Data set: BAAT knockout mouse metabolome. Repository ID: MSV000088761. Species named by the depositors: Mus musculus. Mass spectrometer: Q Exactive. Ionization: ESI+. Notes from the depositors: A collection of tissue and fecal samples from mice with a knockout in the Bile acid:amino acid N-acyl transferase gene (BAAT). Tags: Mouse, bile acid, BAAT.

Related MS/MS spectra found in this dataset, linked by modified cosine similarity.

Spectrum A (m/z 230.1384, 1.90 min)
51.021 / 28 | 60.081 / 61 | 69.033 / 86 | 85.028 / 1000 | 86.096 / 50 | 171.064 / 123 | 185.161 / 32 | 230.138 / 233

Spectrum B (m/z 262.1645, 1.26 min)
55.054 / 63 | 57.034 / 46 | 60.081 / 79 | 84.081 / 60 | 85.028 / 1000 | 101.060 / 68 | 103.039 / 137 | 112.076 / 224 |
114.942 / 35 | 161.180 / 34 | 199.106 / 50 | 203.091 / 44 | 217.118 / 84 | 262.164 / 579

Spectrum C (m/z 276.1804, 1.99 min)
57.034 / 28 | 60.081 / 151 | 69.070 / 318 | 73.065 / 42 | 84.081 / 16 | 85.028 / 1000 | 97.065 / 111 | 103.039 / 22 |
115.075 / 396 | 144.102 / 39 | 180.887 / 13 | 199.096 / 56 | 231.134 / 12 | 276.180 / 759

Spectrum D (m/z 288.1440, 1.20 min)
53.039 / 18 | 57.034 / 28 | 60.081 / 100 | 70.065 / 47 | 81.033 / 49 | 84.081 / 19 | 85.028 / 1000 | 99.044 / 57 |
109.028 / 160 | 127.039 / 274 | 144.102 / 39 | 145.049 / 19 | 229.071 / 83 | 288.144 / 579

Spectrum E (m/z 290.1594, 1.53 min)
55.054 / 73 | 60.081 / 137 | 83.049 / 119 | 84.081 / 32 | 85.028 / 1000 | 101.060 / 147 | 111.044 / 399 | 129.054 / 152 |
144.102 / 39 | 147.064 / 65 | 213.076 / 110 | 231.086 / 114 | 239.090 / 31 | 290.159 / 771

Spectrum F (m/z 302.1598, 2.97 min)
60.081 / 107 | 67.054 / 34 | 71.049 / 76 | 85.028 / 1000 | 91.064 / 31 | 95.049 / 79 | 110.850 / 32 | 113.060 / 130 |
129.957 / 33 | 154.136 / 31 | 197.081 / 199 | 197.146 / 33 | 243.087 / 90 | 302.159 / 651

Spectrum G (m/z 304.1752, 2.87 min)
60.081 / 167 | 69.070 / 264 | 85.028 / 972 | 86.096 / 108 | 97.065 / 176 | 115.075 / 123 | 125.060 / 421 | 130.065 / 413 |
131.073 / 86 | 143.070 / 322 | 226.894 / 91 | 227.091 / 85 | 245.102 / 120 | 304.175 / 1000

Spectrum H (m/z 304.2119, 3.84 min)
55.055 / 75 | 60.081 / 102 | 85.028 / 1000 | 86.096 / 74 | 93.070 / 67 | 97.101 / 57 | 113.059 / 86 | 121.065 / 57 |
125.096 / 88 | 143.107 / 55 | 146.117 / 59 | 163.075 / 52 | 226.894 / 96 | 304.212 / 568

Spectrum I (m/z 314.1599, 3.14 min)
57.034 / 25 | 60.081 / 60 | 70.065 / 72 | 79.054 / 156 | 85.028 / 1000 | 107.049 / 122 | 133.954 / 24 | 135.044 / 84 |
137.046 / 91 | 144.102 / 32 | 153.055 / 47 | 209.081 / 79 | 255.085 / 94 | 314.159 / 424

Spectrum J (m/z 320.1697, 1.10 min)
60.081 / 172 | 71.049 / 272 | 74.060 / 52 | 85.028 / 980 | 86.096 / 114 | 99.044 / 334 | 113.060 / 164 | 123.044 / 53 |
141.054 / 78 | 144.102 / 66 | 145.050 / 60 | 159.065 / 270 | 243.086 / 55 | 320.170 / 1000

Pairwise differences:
E vs D: delta m/z 2.015, +H2
E vs C: delta m/z 13.979, +O -H2
G vs E: delta m/z 14.016, +CH2
F vs E: delta m/z 12.000, +C
D vs A: delta m/z 58.006, +C2H2O2
I vs D: delta m/z 26.016, +C2H2
J vs D: delta m/z 32.026, +CH4O
C vs B: delta m/z 14.016, +CH2
H vs C: delta m/z 28.032, +C2H4

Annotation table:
E: [M+H]+ of CAR 6:1;O2, C13H23NO6; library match, given at the level the spectrum supports. (acylcarnitine)
D: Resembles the [M]+ spectrum of CAR 5:1 (m/z 244.1543); the precursor differs by +CO2. That gives C13H22NO6+. Reads as a carboxyl group added. The formula is firmer than the structure.
C: [M+H]+ of CAR 6:0;O, C13H25NO5 (rule-based lipid annotation). Only the carbons, unsaturation and extra oxygens of the chain are known.
G: Fragments are those of a acylcarnitine. Mass fits CAR 7:1;O2, C14H25NO6, as [M+H]+.
F: Level 3: CAR 7:2;O2 | C14H23NO6 | [M+H]+. Only the carbons, unsaturation and extra oxygens of the chain are known.
A: acylcarnitine; CAR 4:1; C11H19NO4; [M+H]+.
I: Ion formula C15H24NO6+; adduct and structure open. Likely class: Fatty Acyls.
J: Ion formula C14H26NO7+; adduct and structure open. Likely class: Fatty Acyls.
B: Lipid: CAR 5:0;O (C12H23NO5, [M+H]+).
H: acylcarnitine; CAR 8:0;O; C15H29NO5; [M+H]+.
